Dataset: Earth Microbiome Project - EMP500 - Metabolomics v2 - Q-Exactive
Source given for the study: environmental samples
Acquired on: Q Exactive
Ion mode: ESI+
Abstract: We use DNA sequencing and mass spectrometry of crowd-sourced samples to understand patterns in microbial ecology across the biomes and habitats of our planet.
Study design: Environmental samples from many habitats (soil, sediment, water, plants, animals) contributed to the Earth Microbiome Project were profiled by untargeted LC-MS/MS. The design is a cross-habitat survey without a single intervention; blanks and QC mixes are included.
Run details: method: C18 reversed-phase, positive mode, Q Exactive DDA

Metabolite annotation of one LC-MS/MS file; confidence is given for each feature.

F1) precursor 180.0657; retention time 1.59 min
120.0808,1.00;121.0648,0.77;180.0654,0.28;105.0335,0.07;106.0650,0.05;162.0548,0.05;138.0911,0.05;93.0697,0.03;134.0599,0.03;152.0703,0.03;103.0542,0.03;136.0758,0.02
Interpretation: Composition C9H10NO3+; not identified further.
Fragment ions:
- 105.0335 C7H5O+ (loss of C2H5NO2)
- 106.0650 C7H8N+ (loss of C2H2O3)
- 121.0648 C8H9O+ (loss of CHNO2)
- 162.0548 C9H8NO2+ (loss of H2O)
- 180.0654 C9H10NO3+ precursor

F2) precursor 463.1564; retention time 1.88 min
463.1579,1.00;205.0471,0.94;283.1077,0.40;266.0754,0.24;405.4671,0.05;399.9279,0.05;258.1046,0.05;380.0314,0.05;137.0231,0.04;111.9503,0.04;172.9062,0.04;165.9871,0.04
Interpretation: Unknown.

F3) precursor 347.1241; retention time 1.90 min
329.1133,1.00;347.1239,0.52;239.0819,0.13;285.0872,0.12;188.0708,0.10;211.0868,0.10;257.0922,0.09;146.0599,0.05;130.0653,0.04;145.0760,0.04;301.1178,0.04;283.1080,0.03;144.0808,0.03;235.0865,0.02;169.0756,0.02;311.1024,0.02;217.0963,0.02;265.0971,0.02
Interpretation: Ion C17H19N2O6+, likely [M+H]+ of C17H18N2O6; structure open.
Fragment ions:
- 130.0653 C9H8N+
- 146.0599 C9H8NO+
- 188.0708 C11H10NO2+ (loss of C6H9NO4)
- 211.0868 C13H11N2O+ (loss of C4H8O5)
- 239.0819 C14H11N2O2+ (loss of C3H8O4)
- 257.0922 C14H13N2O3+ (loss of C3H6O3)
- 285.0872 C15H13N2O4+ (loss of C2H6O2)
- 329.1133 C17H17N2O5+ (loss of H2O)
- 347.1239 C17H19N2O6+ precursor

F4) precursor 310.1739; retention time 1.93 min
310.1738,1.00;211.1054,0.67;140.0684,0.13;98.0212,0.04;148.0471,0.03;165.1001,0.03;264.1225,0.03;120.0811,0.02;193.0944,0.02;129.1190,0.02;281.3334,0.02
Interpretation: Ion C13H25N3NaO4+, likely [M+Na]+ of C13H25N3O4; structure open.
Fragment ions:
- 98.0212 C2H5NNaO2+
- 140.0684 C5H11NNaO2+ (loss of C8H14N2O2)
- 165.1001 C7H14N2NaO+ (loss of C6H11NO3)
- 211.1054 C8H16N2NaO3+ (loss of C5H9NO)
- 310.1738 C13H25N3NaO4+ precursor

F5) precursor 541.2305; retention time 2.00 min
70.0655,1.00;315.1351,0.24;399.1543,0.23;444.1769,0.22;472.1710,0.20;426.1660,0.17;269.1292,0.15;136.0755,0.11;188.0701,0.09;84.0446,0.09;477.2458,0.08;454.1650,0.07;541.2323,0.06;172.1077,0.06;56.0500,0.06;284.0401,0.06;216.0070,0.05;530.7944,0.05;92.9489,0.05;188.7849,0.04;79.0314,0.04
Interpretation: Ion C27H33N4O8+, likely [M+H]+ of C27H32N4O8; structure open. Likely class: Carboxylic acids and derivatives.
Candidates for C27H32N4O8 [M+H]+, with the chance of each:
- CC(O)C1NC(=O)C(NC(=O)C2CCCN2)Cc2ccc(O)c(c2)Oc2ccc(cc2)CC(C(=O)O)NC1=O (in silico), p=12%
- none of these, p=88%
Fragment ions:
- 56.0500 C3H6N+
- 70.0655 C4H8N+
- 84.0446 C4H6NO+
- 136.0755 C8H10NO+
- 172.1077 C7H14N3O2+
- 188.0701 C11H10NO2+
- 269.1292 C16H17N2O2+
- 284.0401 C11H10NO8+
- 399.1543 C21H23N2O6+ (loss of C6H10N2O2)
- 426.1660 C22H24N3O6+ (loss of C5H9NO2)
- 444.1769 C22H26N3O7+ (loss of C5H7NO)
- 472.1710 C23H26N3O8+ (loss of C4H7N)
- 541.2323 C27H33N4O8+ precursor

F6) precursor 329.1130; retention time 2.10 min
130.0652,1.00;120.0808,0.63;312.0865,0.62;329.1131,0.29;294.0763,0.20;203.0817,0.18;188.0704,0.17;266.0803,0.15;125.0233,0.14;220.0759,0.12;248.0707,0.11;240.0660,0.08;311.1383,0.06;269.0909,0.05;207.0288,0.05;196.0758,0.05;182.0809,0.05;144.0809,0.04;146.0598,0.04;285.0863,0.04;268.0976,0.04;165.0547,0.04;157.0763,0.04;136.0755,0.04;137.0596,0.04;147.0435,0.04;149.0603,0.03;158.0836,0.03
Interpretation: Ion C17H17N2O5+, likely [M+H]+ of C17H16N2O5; structure open.
Fragment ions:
- 120.0808 C8H10N+
- 125.0233 C6H5O3+
- 130.0652 C9H8N+ (loss of C8H9NO5)
- 144.0809 C10H10N+ (loss of C7H7NO5)
- 146.0598 C9H8NO+ (loss of C8H9NO4)
- 157.0763 C10H9N2+ (loss of C7H8O5)
- 165.0547 C9H9O3+ (loss of C8H8N2O2)
- 182.0809 C9H12NO3+ (loss of C8H5NO2)
- 188.0704 C11H10NO2+ (loss of C6H7NO3)
- 196.0758 C13H10NO+ (loss of C4H7NO4)
- 203.0817 C11H11N2O2+ (loss of C6H6O3)
- 207.0288 C10H7O5+ (loss of C7H10N2)
- 220.0759 C15H10NO+ (loss of C2H7NO4)
- 240.0660 C14H10NO3+ (loss of C3H7NO2)
- 248.0707 C16H10NO2+ (loss of CH7NO3)
- 266.0803 C16H12NO3+ (loss of CH5NO2)
- 268.0976 C16H14NO3+ (loss of CH3NO2)
- 285.0863 C15H13N2O4+ (loss of C2H4O)
- 294.0763 C17H12NO4+ (loss of H2O + NH3)
- 312.0865 C17H14NO5+ (loss of NH3)
- 329.1131 C17H17N2O5+ precursor

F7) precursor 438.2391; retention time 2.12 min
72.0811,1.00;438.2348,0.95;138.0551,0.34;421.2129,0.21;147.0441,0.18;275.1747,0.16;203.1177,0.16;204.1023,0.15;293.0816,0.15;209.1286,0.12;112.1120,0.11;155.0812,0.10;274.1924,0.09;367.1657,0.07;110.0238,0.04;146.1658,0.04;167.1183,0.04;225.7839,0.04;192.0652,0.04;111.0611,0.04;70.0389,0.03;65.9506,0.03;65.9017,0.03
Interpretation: No confident match or formula.

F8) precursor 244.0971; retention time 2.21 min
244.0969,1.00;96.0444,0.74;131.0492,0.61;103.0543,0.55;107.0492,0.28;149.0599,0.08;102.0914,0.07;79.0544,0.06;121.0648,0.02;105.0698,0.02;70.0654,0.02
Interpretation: Composition C14H14NO3+; not identified further.
Candidates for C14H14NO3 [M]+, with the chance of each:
- 2-(3-hydroxypyridin-1-ium-1-yl)-3-phenylpropanoate, O=C(O)C(Cc1ccccc1)[n+]1cccc(O)c1, p=30%
- none of these, p=70%
Fragment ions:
- 79.0544 C6H7+ (loss of C8H7NO3)
- 96.0444 C5H6NO+ (loss of C9H8O2)
- 103.0543 C8H7+ (loss of C6H7NO3)
- 107.0492 C7H7O+ (loss of C7H7NO2)
- 131.0492 C9H7O+ (loss of C5H7NO2)
- 149.0599 C9H9O2+ (loss of C5H5NO)
- 244.0969 C14H14NO3+ precursor

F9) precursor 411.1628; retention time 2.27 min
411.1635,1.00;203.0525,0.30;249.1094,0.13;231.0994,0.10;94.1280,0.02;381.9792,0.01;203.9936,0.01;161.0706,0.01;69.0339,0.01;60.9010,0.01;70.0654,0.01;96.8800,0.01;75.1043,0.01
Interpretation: Ion C18H28NaO9+, likely [M+Na]+ of C18H28O9; structure open.
Candidates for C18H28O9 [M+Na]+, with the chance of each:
- beta-Glucopyranosyl-11-hydroxyjasmonic acid, CC(C=CCC1C(=O)CCC1CC(=O)O)OC1OC(CO)C(O)C(O)C1O, p=10%
- CC=CC(CC1C(=O)CCC1CC(=O)O)OC1OC(CO)C(O)C(O)C1O, p=8%
- none of these, p=82%
Fragment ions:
- 69.0339 C4H5O+
- 203.0525 C6H12NaO6+
- 231.0994 C12H16NaO3+ (loss of C6H12O6)
- 249.1094 C12H18NaO4+ (loss of C6H10O5)
- 411.1635 C18H28NaO9+ precursor

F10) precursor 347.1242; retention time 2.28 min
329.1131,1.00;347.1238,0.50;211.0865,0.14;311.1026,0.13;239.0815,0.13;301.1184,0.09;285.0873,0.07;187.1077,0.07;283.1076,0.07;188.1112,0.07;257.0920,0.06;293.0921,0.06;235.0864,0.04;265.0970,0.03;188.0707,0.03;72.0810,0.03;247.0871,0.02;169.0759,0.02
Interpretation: Ion C17H19N2O6+, likely [M+H]+ of C17H18N2O6; structure open.
Candidates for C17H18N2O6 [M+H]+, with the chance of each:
- O=C(O)c1cc2c([nH]c3ccccc32)c(C(O)CC(O)C(O)CO)n1 (in silico), p=13%
- O=C(O)C(O)CC(O)C(O)C(O)c1nccc2c1[nH]c1ccccc12 (in silico), p=4%
- none of these, p=83%
Fragment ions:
- 211.0865 C13H11N2O+ (loss of C4H8O5)
- 239.0815 C14H11N2O2+ (loss of C3H8O4)
- 257.0920 C14H13N2O3+ (loss of C3H6O3)
- 283.1076 C16H15N2O3+ (loss of CH2O2 + H2O)
- 285.0873 C15H13N2O4+ (loss of C2H6O2)
- 293.0921 C17H13N2O3+ (loss of 3 H2O)
- 301.1184 C16H17N2O4+ (loss of CH2O2)
- 311.1026 C17H15N2O4+ (loss of 2 H2O)
- 329.1131 C17H17N2O5+ (loss of H2O)
- 347.1238 C17H19N2O6+ precursor

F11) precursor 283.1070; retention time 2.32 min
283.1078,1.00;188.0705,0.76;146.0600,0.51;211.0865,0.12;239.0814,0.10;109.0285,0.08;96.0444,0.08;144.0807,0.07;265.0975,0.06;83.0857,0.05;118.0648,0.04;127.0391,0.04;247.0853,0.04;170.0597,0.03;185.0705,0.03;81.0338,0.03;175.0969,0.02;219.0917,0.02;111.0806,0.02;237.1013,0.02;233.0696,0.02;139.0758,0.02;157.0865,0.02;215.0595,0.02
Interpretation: Composition C16H15N2O3+; not identified further.
Candidates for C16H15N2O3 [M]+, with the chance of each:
- O=C(O)C(Cc1c[nH]c2ccccc12)[n+]1cccc(O)c1 (in silico), p=23%
- none of these, p=77%
Fragment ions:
- 96.0444 C5H6NO+ (loss of C11H9NO2)
- 109.0285 C6H5O2+ (loss of C10H10N2O)
- 118.0648 C8H8N+ (loss of C8H7NO3)
- 127.0391 C6H7O3+ (loss of C10H8N2)
- 144.0807 C10H10N+ (loss of C6H5NO3)
- 146.0600 C9H8NO+ (loss of C7H7NO2)
- 170.0597 C11H8NO+ (loss of C5H7NO2)
- 185.0705 C11H9N2O+ (loss of C5H6O2)
- 188.0705 C11H10NO2+ (loss of C5H5NO)
- 211.0865 C13H11N2O+ (loss of C3H4O2)
- 239.0814 C14H11N2O2+ (loss of C2H4O)
- 265.0975 C16H13N2O2+ (loss of H2O)
- 283.1078 C16H15N2O3+ precursor

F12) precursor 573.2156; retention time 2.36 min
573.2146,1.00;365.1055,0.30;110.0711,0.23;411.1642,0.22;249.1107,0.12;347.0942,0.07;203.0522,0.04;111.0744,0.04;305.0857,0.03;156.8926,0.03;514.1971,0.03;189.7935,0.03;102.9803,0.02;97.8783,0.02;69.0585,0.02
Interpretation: Ion C24H38NaO14+, likely [M+Na]+ of C24H38O14; structure open.
Fragment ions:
- 203.0522 C6H12NaO6+
- 347.0942 C12H20NaO10+
- 365.1055 C12H22NaO11+
- 411.1642 C20H27O9+ (loss of C4H11NaO5)
- 573.2146 C24H38NaO14+ precursor

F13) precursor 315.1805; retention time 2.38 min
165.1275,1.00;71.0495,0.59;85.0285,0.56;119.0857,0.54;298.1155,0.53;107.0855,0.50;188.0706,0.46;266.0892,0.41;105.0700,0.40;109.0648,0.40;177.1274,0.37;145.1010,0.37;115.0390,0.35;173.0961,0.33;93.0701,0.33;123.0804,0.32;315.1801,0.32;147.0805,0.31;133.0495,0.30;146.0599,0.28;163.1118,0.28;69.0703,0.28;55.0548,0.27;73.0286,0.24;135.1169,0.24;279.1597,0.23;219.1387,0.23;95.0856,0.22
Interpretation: Composition C16H27O6+; not identified further.
Fragment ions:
- 55.0548 C4H7+
- 69.0703 C5H9+
- 71.0495 C4H7O+
- 73.0286 C3H5O2+
- 85.0285 C4H5O2+
- 93.0701 C7H9+
- 95.0856 C7H11+
- 105.0700 C8H9+
- 107.0855 C8H11+
- 109.0648 C7H9O+
- 115.0390 C5H7O3+
- 119.0857 C9H11+ (loss of C7H16O6)
- 123.0804 C8H11O+ (loss of C8H16O5)
- 133.0495 C5H9O4+ (loss of C11H18O2)
- 135.1169 C10H15+ (loss of C6H12O6)
- 145.1010 C11H13+ (loss of C5H14O6)
- 147.0805 C10H11O+ (loss of C6H16O5)
- 163.1118 C11H15O+ (loss of C5H12O5)
- 165.1275 C11H17O+ (loss of C5H10O5)
- 173.0961 C12H13O+ (loss of C4H14O5)
- 177.1274 C12H17O+ (loss of C4H10O5)
- 219.1387 C14H19O2+ (loss of C2H8O4)
- 279.1597 C16H23O4+ (loss of 2 H2O)
- 315.1801 C16H27O6+ precursor

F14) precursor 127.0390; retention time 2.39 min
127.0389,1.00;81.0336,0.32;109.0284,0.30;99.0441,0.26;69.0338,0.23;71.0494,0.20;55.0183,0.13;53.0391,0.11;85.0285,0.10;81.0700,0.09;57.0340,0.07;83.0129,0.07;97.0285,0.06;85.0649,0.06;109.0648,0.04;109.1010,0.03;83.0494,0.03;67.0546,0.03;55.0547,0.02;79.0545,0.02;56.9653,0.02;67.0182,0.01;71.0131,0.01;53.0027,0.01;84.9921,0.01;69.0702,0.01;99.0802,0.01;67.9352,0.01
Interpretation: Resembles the [M+H-H2O]+ spectrum of 3,4-dihydroxyphenylglycol (OCC(O)c1ccc(O)c(O)c1, m/z 153.0546); the precursor differs by -C2H2. That gives C6H7O3+. Treat the relationship as a lead only.
Fragment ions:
- 53.0391 C4H5+ (loss of C2H2O3)
- 55.0547 C4H7+ (loss of C2O3)
- 57.0340 C3H5O+ (loss of C3H2O2)
- 67.0182 C4H3O+ (loss of C2H4O2)
- 69.0338 C4H5O+ (loss of C2H2O2)
- 71.0494 C4H7O+ (loss of C2O2)
- 81.0336 C5H5O+ (loss of CH2O2)
- 83.0129 C4H3O2+ (loss of C2H4O)
- 83.0494 C5H7O+ (loss of CO2)
- 85.0285 C4H5O2+ (loss of C2H2O)
- 97.0285 C5H5O2+ (loss of CH2O)
- 99.0441 C5H7O2+ (loss of CO)
- 109.0284 C6H5O2+ (loss of H2O)
- 127.0389 C6H7O3+ precursor

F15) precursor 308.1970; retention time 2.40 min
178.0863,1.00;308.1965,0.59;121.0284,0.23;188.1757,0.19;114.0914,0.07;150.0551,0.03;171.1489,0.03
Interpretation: Ion C16H26N3O3+, likely [M+H]+ of C16H25N3O3; structure open.
Candidates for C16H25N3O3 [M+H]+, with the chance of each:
- CC(=O)NCCCCNCCCNC(=O)c1ccc(O)cc1 (in silico), p=8%
- CC(=O)NCCCCNCCCNC(=O)c1ccccc1O (in silico), p=8%
- none of these, p=84%
Fragment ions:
- 114.0914 C6H12NO+ (loss of C10H14N2O2)
- 121.0284 C7H5O2+ (loss of C9H21N3O)
- 178.0863 C10H12NO2+ (loss of C6H14N2O)
- 188.1757 C9H22N3O+ (loss of C7H4O2)
- 308.1965 C16H26N3O3+ precursor

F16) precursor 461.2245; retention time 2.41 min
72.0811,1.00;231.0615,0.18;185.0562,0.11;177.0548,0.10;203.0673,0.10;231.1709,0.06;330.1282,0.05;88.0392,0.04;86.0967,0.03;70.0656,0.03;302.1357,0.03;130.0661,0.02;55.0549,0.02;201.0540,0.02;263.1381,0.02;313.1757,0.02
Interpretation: Ion C19H33N4O9+, likely [M+H]+ of C19H32N4O9; structure open. Likely class: Polypeptides.
Fragment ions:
- 72.0811 C4H10N+
- 88.0392 C3H6NO2+
- 177.0548 C10H9O3+
- 185.0562 C7H9N2O4+
- 231.0615 C8H11N2O6+
- 231.1709 C11H23N2O3+

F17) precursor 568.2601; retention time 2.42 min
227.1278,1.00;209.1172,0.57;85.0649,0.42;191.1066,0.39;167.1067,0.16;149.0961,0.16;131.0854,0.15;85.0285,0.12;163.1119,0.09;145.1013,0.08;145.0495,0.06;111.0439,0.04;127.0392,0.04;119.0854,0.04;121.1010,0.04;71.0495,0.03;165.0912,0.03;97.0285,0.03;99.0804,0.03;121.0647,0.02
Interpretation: Ion C24H42NO14+, likely [M+NH4]+ of C24H38O14; structure open.
Candidates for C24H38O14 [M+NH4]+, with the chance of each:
- O=C(O)CC1CCC(=O)C1CC=CCCOC1OC(COC2OC(CO)C(O)C(O)C2O)C(O)C(O)C1O (in silico), p=6%
- O=C(O)CC1CCC(=O)C1CC=CCCOC1OC(CO)C(O)C(O)C1OC1OC(CO)C(O)C(O)C1O (in silico), p=4%
- CC=CC(CC1C(=O)CCC1CC(=O)O)OC1OC(CO)C(OC2OC(CO)C(O)C(O)C2O)C(O)C1O, p=3%
- none of these, p=87%
Fragment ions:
- 85.0285 C4H5O2+
- 85.0649 C5H9O+
- 111.0439 C6H7O2+
- 119.0854 C9H11+
- 127.0392 C6H7O3+
- 131.0854 C10H11+
- 145.0495 C6H9O4+
- 145.1013 C11H13+
- 149.0961 C10H13O+
- 163.1119 C11H15O+
- 167.1067 C10H15O2+
- 191.1066 C12H15O2+
- 209.1172 C12H17O3+
- 227.1278 C12H19O4+

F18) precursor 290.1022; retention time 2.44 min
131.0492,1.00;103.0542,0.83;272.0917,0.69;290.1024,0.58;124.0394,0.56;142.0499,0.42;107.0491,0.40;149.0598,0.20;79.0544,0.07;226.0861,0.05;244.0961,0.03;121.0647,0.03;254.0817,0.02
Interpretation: Ion C15H16NO5+, likely [M+H]+ of C15H15NO5; structure open.
Candidates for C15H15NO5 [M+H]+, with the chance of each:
- O=C(O)C(Cc1ccccc1)n1cc(O)c(=O)cc1CO (in silico), p=13%
- none of these, p=87%
Fragment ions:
- 79.0544 C6H7+
- 103.0542 C8H7+ (loss of C7H9NO5)
- 107.0491 C7H7O+ (loss of C8H9NO4)
- 124.0394 C6H6NO2+ (loss of C9H10O3)
- 131.0492 C9H7O+ (loss of C6H9NO4)
- 142.0499 C6H8NO3+ (loss of C9H8O2)
- 149.0598 C9H9O2+ (loss of C6H7NO3)
- 226.0861 C14H12NO2+ (loss of CH2O2 + H2O)
- 272.0917 C15H14NO4+ (loss of H2O)
- 290.1024 C15H16NO5+ precursor

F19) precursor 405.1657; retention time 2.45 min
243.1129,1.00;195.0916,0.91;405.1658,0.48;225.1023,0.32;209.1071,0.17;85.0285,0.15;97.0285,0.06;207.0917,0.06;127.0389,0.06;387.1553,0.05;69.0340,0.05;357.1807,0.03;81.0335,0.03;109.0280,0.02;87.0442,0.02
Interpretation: Ion C20H25N2O7+, likely [M+H]+ of C20H24N2O7; structure open.
Candidates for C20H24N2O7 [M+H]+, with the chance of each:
- OCC1OC(OCCC(O)c2nccc3c2[nH]c2ccccc23)C(O)C(O)C1O (in silico), p=19%
- none of these, p=81%
Fragment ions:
- 69.0340 C4H5O+
- 85.0285 C4H5O2+
- 97.0285 C5H5O2+
- 127.0389 C6H7O3+
- 195.0916 C13H11N2+
- 207.0917 C14H11N2+ (loss of C6H14O7)
- 209.1071 C14H13N2+ (loss of C6H12O7)
- 225.1023 C14H13N2O+ (loss of C6H12O6)
- 243.1129 C14H15N2O2+ (loss of C6H10O5)
- 387.1553 C20H23N2O6+ (loss of H2O)
- 405.1658 C20H25N2O7+ precursor

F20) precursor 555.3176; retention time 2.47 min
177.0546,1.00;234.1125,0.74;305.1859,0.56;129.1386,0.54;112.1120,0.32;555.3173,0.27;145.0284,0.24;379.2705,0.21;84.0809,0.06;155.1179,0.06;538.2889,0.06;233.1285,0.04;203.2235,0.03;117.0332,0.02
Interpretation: Ion C30H43N4O6+, likely [M+H]+ of C30H42N4O6; structure open.
Candidates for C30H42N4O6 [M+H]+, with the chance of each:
- COc1cc(C=CC(=O)N(CCCN)CCCCN(CCCN)C(=O)C=Cc2ccc(O)c(OC)c2)ccc1O, p=18%
- COc1cc(C=CC(=O)NCCCNCCCCNCCCNC(=O)C=Cc2ccc(O)c(OC)c2)ccc1O, p=7%
- COc1cc(C=CC(=O)NCCCNCCCCN(CCCN)C(=O)C=Cc2ccc(O)c(OC)c2)ccc1O (in silico), p=4%
- none of these, p=71%
Fragment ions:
- 84.0809 C5H10N+
- 112.1120 C7H14N+
- 129.1386 C7H17N2+
- 145.0284 C9H5O2+
- 155.1179 C8H15N2O+
- 177.0546 C10H9O3+
- 233.1285 C13H17N2O2+
- 234.1125 C13H16NO3+
- 305.1859 C17H25N2O3+
- 379.2705 C20H35N4O3+ (loss of C10H8O3)
- 555.3173 C30H43N4O6+ precursor

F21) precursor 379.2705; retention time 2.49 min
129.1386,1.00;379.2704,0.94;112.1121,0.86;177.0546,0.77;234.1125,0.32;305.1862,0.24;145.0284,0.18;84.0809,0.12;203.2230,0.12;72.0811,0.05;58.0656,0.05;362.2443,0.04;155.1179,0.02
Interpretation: Composition C20H35N4O3+; not identified further. Co-elutes with F20, which gives this ion as a fragment: possibly formed in the source.
Fragment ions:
- 58.0656 C3H8N+
- 72.0811 C4H10N+
- 84.0809 C5H10N+
- 112.1121 C7H14N+
- 129.1386 C7H17N2+
- 145.0284 C9H5O2+
- 177.0546 C10H9O3+
- 203.2230 C10H27N4+ (loss of C10H8O3)
- 234.1125 C13H16NO3+ (loss of C7H19N3)
- 305.1862 C17H25N2O3+ (loss of C3H10N2)
- 379.2704 C20H35N4O3+ precursor

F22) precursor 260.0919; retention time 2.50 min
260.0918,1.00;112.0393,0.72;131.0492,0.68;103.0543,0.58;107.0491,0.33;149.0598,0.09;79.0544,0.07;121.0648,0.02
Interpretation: Composition C14H14NO4+; not identified further.
Fragment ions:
- 79.0544 C6H7+ (loss of C8H7NO4)
- 103.0543 C8H7+ (loss of C6H7NO4)
- 107.0491 C7H7O+ (loss of C7H7NO3)
- 112.0393 C5H6NO2+ (loss of C9H8O2)
- 131.0492 C9H7O+ (loss of C5H7NO3)
- 149.0598 C9H9O2+ (loss of C5H5NO2)
- 260.0918 C14H14NO4+ precursor
